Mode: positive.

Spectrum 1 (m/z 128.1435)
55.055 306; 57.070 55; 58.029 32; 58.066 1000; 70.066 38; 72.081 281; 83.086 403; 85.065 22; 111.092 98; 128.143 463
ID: C8H18N+; most likely C8H17N as [M+H]+. No structure assigned. Class: Organonitrogen compounds. Confidence 0.91. RT 837 s.
Annotated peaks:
- 55.055 C4H7+ (loss of C4H11N)
- 57.070 C4H9+ (loss of C4H9N)
- 58.066 C3H8N+ (loss of C5H10)
- 72.081 C4H10N+ (loss of C4H8)
- 83.086 C6H11+ (loss of C2H7N)
- 128.143 C8H18N+ (precursor)
Possible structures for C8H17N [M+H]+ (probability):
- N-ethylhex-2-en-1-amine, CCCC=CCNCC (10%)
- N,N,4-trimethylpent-3-en-1-amine, CC(C)=CCCN(C)C (8%)
- something else (82%)

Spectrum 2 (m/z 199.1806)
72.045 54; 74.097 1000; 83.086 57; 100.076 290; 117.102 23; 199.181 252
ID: C11H23N2O+; most likely C11H22N2O as [M+H]+. No structure assigned. Class: Organic carbonic acids and derivatives. Confidence 0.96. RT 838 s.
Annotated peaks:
- 72.045 C3H6NO+
- 74.097 C4H12N+
- 83.086 C6H11+
- 100.076 C5H10NO+ (loss of C6H13N)
- 199.181 C11H23N2O+ (precursor)
Possible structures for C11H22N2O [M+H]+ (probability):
- 3-cyclohexyl-1,1-diethylurea, CCN(CC)C(=O)NC1CCCCC1 (20%)
- something else (80%)

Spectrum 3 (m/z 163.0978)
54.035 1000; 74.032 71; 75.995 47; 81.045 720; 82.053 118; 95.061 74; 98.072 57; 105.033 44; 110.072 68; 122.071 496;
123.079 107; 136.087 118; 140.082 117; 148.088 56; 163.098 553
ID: Ion formula C8H11N4+; adduct and structure open. Confidence 1.00. RT 839 s.
Annotated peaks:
- 54.035 C3H4N+
- 81.045 C4H5N2+ (loss of C4H6N2)
- 95.061 C5H7N2+ (loss of C3H4N2)
- 98.072 C4H8N3+ (loss of C4H3N)
- 110.072 C5H8N3+ (loss of C3H3N)
- 122.071 C6H8N3+ (loss of C2H3N)
- 123.079 C6H9N3+•
- 136.087 C7H10N3+ (loss of HCN)
- 163.098 C8H11N4+ (precursor)

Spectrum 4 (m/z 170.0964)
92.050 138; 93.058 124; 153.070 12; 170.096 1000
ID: Ion formula C12H12N+; adduct and structure open. Class: Benzene and substituted derivatives. Confidence 1.00. RT 839 s.
Annotated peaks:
- 92.050 C6H6N+ (loss of C6H6)
- 93.058 C6H7N+•
- 153.070 C12H9+ (loss of NH3)
- 170.096 C12H12N+ (precursor)

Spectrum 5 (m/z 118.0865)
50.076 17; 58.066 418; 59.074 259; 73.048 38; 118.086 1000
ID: Ion formula C5H12NO2+; adduct and structure open. Class: Carboxylic acids and derivatives. Confidence 0.96. RT 839 s.
Annotated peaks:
- 58.066 C3H8N+ (loss of C2H4O2)
- 118.086 C5H12NO2+ (precursor)

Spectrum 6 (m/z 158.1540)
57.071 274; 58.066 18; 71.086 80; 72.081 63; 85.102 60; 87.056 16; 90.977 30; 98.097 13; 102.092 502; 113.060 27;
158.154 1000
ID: C9H20NO+; most likely C9H19NO as [M+H]+. No structure assigned. Confidence 0.93. RT 839 s.
Annotated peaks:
- 57.071 C4H9+
- 71.086 C5H11+ (loss of C4H9NO)
- 72.081 C4H10N+ (loss of C5H10O)
- 85.102 C6H13+ (loss of C3H7NO)
- 102.092 C5H12NO+ (loss of C4H8)
- 158.154 C9H20NO+ (precursor)

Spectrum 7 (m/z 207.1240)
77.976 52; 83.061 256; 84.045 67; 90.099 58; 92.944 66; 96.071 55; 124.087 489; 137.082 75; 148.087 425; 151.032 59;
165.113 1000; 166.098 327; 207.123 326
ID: Ion formula C10H15N4O+; adduct and structure open. Confidence 1.00. RT 840 s.
Annotated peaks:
- 83.061 C4H7N2+
- 84.045 C4H6NO+
- 124.087 C6H10N3+ (loss of C4H5NO)
- 137.082 C6H9N4+ (loss of C4H6O)
- 148.087 C8H10N3+ (loss of C2H5NO)
- 165.113 C8H13N4+ (loss of C2H2O)
- 166.098 C8H12N3O+ (loss of C2H3N)
- 207.123 C10H15N4O+ (precursor)

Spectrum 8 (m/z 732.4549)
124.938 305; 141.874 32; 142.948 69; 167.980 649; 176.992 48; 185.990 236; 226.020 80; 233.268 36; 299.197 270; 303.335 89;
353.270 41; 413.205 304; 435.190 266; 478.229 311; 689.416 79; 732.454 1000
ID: Unassigned. RT 840 s.

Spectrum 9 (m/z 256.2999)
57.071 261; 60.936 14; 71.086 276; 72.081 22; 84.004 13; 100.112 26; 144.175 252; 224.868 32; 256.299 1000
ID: Ion formula C17H38N+; adduct and structure open. Class: Organonitrogen compounds. Confidence 1.00. RT 841 s.
Annotated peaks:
- 57.071 C4H9+
- 71.086 C5H11+
- 72.081 C4H10N+
- 100.112 C6H14N+
- 144.175 C9H22N+
- 256.299 C17H38N+ (precursor)

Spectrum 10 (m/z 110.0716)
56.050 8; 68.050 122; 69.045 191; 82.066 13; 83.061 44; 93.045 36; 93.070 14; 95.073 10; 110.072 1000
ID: Ion formula C5H8N3+; adduct and structure open. Confidence 1.00. RT 842 s.
Annotated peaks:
- 56.050 C3H6N+ (loss of C2H2N2)
- 68.050 C4H6N+ (loss of CH2N2)
- 69.045 C3H5N2+ (loss of C2H3N)
- 83.061 C4H7N2+ (loss of HCN)
- 93.045 C5H5N2+ (loss of NH3)
- 110.072 C5H8N3+ (precursor)

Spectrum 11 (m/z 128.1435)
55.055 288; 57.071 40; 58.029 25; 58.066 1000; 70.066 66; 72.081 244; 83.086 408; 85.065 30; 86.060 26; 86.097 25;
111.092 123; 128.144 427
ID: C8H18N+; most likely C8H17N as [M+H]+. No structure assigned. Confidence 0.91. RT 843 s.
Annotated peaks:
- 55.055 C4H7+ (loss of C4H11N)
- 58.066 C3H8N+ (loss of C5H10)
- 70.066 C4H8N+ (loss of C4H10)
- 72.081 C4H10N+ (loss of C4H8)
- 83.086 C6H11+ (loss of C2H7N)
- 128.144 C8H18N+ (precursor)
Possible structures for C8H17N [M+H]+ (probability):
- N-ethylhex-2-en-1-amine, CCCC=CCNCC (10%)
- N,N,4-trimethylpent-3-en-1-amine, CC(C)=CCCN(C)C (8%)
- something else (82%)

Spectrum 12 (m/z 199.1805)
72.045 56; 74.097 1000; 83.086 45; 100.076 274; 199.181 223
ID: C11H23N2O+; most likely C11H22N2O as [M+H]+. No structure assigned. Confidence 0.96. RT 843 s.
Annotated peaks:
- 72.045 C3H6NO+
- 74.097 C4H12N+
- 83.086 C6H11+
- 100.076 C5H10NO+ (loss of C6H13N)
- 199.181 C11H23N2O+ (precursor)
Possible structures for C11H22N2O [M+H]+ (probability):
- 3-cyclohexyl-1,1-diethylurea, CCN(CC)C(=O)NC1CCCCC1 (20%)
- something else (80%)

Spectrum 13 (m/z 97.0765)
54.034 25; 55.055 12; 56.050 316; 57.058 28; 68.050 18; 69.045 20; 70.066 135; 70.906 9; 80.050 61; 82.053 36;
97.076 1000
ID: Ion formula C5H9N2+; adduct and structure open. Confidence 1.00. RT 844 s.
Annotated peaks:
- 54.034 C3H4N+ (loss of C2H5N)
- 56.050 C3H6N+ (loss of C2H3N)
- 68.050 C4H6N+ (loss of CH3N)
- 69.045 C3H5N2+ (loss of C2H4)
- 70.066 C4H8N+ (loss of HCN)
- 80.050 C5H6N+ (loss of NH3)
- 97.076 C5H9N2+ (precursor)

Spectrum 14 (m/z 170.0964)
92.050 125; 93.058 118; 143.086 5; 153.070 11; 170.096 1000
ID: Ion formula C12H12N+; adduct and structure open. Class: Benzene and substituted derivatives. Confidence 1.00. RT 844 s.
Annotated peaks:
- 92.050 C6H6N+ (loss of C6H6)
- 93.058 C6H7N+•
- 143.086 C11H11+ (loss of HCN)
- 153.070 C12H9+ (loss of NH3)
- 170.096 C12H12N+ (precursor)

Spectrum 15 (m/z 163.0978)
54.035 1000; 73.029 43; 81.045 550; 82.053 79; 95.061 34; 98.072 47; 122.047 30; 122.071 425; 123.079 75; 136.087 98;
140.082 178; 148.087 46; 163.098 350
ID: Ion formula C8H11N4+; adduct and structure open. Confidence 1.00. RT 844 s.
Annotated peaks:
- 54.035 C3H4N+
- 81.045 C4H5N2+ (loss of C4H6N2)
- 98.072 C4H8N3+ (loss of C4H3N)
- 122.071 C6H8N3+ (loss of C2H3N)
- 136.087 C7H10N3+ (loss of HCN)
- 163.098 C8H11N4+ (precursor)

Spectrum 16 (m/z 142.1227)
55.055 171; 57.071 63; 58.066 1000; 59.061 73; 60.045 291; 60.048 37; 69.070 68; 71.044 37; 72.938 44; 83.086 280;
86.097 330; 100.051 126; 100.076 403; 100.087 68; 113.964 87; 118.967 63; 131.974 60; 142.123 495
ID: Ion formula C8H16NO+; adduct and structure open. Confidence 0.99. RT 845 s.
Annotated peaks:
- 55.055 C4H7+ (loss of C4H9NO)
- 57.071 C4H9+ (loss of C4H7NO)
- 58.066 C3H8N+ (loss of C5H8O)
- 60.045 C2H6NO+ (loss of C6H10)
- 69.070 C5H9+ (loss of C3H7NO)
- 83.086 C6H11+ (loss of C2H5NO)
- 86.097 C5H12N+ (loss of C3H4O)
- 100.076 C5H10NO+ (loss of C3H6)
- 142.123 C8H16NO+ (precursor)
Possible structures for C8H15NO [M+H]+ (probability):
- N-(2-methylpent-4-en-2-yl)acetamide, C=CCC(C)(C)NC(C)=O (14%)
- something else (86%)

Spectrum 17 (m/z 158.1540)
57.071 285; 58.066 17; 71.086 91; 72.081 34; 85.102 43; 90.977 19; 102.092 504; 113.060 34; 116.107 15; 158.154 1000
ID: C9H20NO+; most likely C9H19NO as [M+H]+. No structure assigned. Confidence 0.94. RT 845 s.
Annotated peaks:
- 57.071 C4H9+
- 71.086 C5H11+ (loss of C4H9NO)
- 72.081 C4H10N+ (loss of C5H10O)
- 85.102 C6H13+ (loss of C3H7NO)
- 102.092 C5H12NO+ (loss of C4H8)
- 158.154 C9H20NO+ (precursor)

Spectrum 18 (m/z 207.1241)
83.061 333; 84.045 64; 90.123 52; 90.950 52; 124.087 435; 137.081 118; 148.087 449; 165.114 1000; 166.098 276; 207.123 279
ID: C10H15N4O+; most likely C10H14N4O as [M+H]+. No structure assigned. Confidence 0.81. RT 845 s.
Annotated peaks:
- 83.061 C4H7N2+
- 84.045 C4H6NO+
- 124.087 C6H10N3+ (loss of C4H5NO)
- 148.087 C8H10N3+ (loss of C2H5NO)
- 165.114 C8H13N4+ (loss of C2H2O)
- 166.098 C8H12N3O+ (loss of C2H3N)
- 207.123 C10H15N4O+ (precursor)

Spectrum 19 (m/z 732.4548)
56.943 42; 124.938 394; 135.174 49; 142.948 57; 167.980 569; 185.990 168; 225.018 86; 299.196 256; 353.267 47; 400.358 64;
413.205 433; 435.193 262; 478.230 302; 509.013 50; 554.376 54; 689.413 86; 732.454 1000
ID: No annotation. RT 846 s.

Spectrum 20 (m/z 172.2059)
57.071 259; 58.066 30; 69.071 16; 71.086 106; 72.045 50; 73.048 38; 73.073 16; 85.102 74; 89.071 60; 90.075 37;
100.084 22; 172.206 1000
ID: C11H26N+; most likely C11H25N as [M+H]+. No structure assigned. Class: Organonitrogen compounds. Confidence 0.96. RT 846 s.
Annotated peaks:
- 57.071 C4H9+
- 58.066 C3H8N+
- 69.071 C5H9+
- 71.086 C5H11+
- 85.102 C6H13+ (loss of C5H13N)
- 172.206 C11H26N+ (precursor)
Possible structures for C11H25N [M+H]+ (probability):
- N,N-dimethylnonan-1-amine, CCCCCCCCCN(C)C (5%)
- undecan-1-amine, CCCCCCCCCCCN (5%)
- N-ethylnonan-2-amine, CCCCCCCC(C)NCC (4%)
- something else (86%)

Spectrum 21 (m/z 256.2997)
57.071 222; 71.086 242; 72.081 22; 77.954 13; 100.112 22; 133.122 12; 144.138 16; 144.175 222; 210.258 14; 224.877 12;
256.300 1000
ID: Ion formula C17H38N+; adduct and structure open. Confidence 1.00. RT 847 s.
Annotated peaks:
- 57.071 C4H9+
- 71.086 C5H11+
- 72.081 C4H10N+
- 100.112 C6H14N+
- 144.175 C9H22N+
- 256.300 C17H38N+ (precursor)

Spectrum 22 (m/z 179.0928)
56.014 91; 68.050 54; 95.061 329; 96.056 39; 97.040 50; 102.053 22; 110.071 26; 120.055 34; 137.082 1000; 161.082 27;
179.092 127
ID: Ion formula C8H11N4O+; adduct and structure open. Confidence 1.00. RT 847 s.
Annotated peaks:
- 56.014 C2H2NO+
- 68.050 C4H6N+
- 95.061 C5H7N2+ (loss of C3H4N2O)
- 97.040 C4H5N2O+ (loss of C4H6N2)
- 137.082 C6H9N4+ (loss of C2H2O)
- 179.092 C8H11N4O+ (precursor)

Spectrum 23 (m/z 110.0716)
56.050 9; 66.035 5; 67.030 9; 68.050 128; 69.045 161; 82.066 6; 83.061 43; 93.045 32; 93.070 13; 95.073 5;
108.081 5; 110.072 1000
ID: Ion formula C5H8N3+; adduct and structure open. Confidence 1.00. RT 847 s.
Annotated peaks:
- 56.050 C3H6N+ (loss of C2H2N2)
- 67.030 C3H3N2+ (loss of C2H5N)
- 68.050 C4H6N+ (loss of CH2N2)
- 69.045 C3H5N2+ (loss of C2H3N)
- 83.061 C4H7N2+ (loss of HCN)
- 93.045 C5H5N2+ (loss of NH3)
- 110.072 C5H8N3+ (precursor)

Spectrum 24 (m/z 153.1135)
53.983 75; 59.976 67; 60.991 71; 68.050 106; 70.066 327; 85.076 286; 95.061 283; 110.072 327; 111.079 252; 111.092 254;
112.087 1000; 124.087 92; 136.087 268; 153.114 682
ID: Ion formula C7H13N4+; adduct and structure open. Confidence 1.00. RT 847 s.
Annotated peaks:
- 68.050 C4H6N+ (loss of C3H7N3)
- 70.066 C4H8N+ (loss of C3H5N3)
- 85.076 C4H9N2+ (loss of C3H4N2)
- 95.061 C5H7N2+ (loss of C2H6N2)
- 110.072 C5H8N3+ (loss of C2H5N)
- 111.092 C6H11N2+ (loss of CH2N2)
- 112.087 C5H10N3+ (loss of C2H3N)
- 124.087 C6H10N3+ (loss of CH3N)
- 136.087 C7H10N3+ (loss of NH3)
- 153.114 C7H13N4+ (precursor)

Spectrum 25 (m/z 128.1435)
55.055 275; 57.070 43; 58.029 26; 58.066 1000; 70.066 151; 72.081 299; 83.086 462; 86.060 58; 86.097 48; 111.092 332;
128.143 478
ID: C8H18N+; most likely C8H17N as [M+H]+. No structure assigned. Class: Organonitrogen compounds. Confidence 0.91. RT 848 s.
Annotated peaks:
- 55.055 C4H7+ (loss of C4H11N)
- 57.070 C4H9+ (loss of C4H9N)
- 58.066 C3H8N+ (loss of C5H10)
- 70.066 C4H8N+ (loss of C4H10)
- 72.081 C4H10N+ (loss of C4H8)
- 83.086 C6H11+ (loss of C2H7N)
- 86.097 C5H12N+ (loss of C3H6)
- 128.143 C8H18N+ (precursor)
Possible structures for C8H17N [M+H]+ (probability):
- N-ethylhex-2-en-1-amine, CCCC=CCNCC (10%)
- N,N,4-trimethylpent-3-en-1-amine, CC(C)=CCCN(C)C (8%)
- something else (82%)

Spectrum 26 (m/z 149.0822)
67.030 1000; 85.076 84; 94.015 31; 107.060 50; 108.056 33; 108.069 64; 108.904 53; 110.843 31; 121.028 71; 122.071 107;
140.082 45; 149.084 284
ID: Ion formula C7H9N4+; adduct and structure open. Confidence 1.00. RT 848 s.
Annotated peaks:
- 67.030 C3H3N2+ (loss of C4H6N2)
- 107.060 C6H7N2+ (loss of CH2N2)
- 122.071 C6H8N3+ (loss of HCN)
- 149.084 C7H9N4+ (precursor)

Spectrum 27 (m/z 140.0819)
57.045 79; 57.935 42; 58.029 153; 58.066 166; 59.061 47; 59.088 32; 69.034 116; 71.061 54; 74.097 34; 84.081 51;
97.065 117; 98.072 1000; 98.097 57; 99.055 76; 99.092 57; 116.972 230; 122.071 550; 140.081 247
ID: C6H10N3O+; most likely C6H9N3O as [M+H]+. No structure assigned. Class: Organonitrogen compounds. Confidence 0.97. RT 848 s.
Annotated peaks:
- 57.045 C2H5N2+ (loss of C4H5NO)
- 58.029 C2H4NO+ (loss of C4H6N2)
- 58.066 C3H8N+ (loss of C3H2N2O)
- 59.061 C2H7N2+ (loss of C4H3NO)
- 69.034 C4H5O+ (loss of C2H5N3)
- 71.061 C3H7N2+ (loss of C3H3NO)
- 84.081 C5H10N+ (loss of CN2O)
- 98.072 C4H8N3+ (loss of C2H2O)
- 99.055 C4H7N2O+ (loss of C2H3N)
- 122.071 C6H8N3+ (loss of H2O)
- 140.081 C6H10N3O+ (precursor)
Possible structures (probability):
- N-(3-methyl-1H-imidazol-3-ium-5-yl)acetamide, CC(=O)Nc1c[n+](C)c[nH]1 as [M+H]+ (7%)
- 4-Amino-5-hydroxymethyl-2-methylpyrimidine, Cc1ncc(CO)c(=N)[nH]1 as [M+H]+ (5%)
- something else (88%)

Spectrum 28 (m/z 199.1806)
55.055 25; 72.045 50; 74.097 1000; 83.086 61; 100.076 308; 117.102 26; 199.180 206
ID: C11H23N2O+; most likely C11H22N2O as [M+H]+. No structure assigned. Class: Organic carbonic acids and derivatives. Confidence 0.96. RT 848 s.
Annotated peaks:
- 72.045 C3H6NO+
- 74.097 C4H12N+
- 83.086 C6H11+
- 100.076 C5H10NO+ (loss of C6H13N)
- 199.180 C11H23N2O+ (precursor)
Possible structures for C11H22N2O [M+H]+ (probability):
- 3-cyclohexyl-1,1-diethylurea, CCN(CC)C(=O)NC1CCCCC1 (20%)
- something else (80%)

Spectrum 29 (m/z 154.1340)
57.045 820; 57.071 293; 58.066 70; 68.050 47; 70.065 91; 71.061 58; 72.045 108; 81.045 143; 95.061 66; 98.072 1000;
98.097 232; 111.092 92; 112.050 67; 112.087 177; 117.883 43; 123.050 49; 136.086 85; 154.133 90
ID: C8H16N3+; most likely C8H15N3 as [M+H]+. No structure assigned. Confidence 0.93. RT 849 s.
Annotated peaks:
- 57.045 C2H5N2+ (loss of C6H11N)
- 57.071 C4H9+ (loss of C4H7N3)
- 58.066 C3H8N+ (loss of C5H8N2)
- 68.050 C4H6N+ (loss of C4H10N2)
- 70.065 C4H8N+ (loss of C4H8N2)
- 71.061 C3H7N2+ (loss of C5H9N)
- 81.045 C4H5N2+ (loss of C4H11N)
- 95.061 C5H7N2+ (loss of C3H9N)
- 98.072 C4H8N3+ (loss of C4H8)
- 98.097 C6H12N+ (loss of C2H4N2)
- 111.092 C6H11N2+ (loss of C2H5N)
- 112.087 C5H10N3+ (loss of C3H6)
- 154.133 C8H16N3+ (precursor)

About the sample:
Sample origin: Escherichia coli
Instrument: Q Exactive HF
Preparation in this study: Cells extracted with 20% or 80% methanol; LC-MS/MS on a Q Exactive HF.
Sample: extract: 80% methanol; genotype: cutA deletion
Dataset: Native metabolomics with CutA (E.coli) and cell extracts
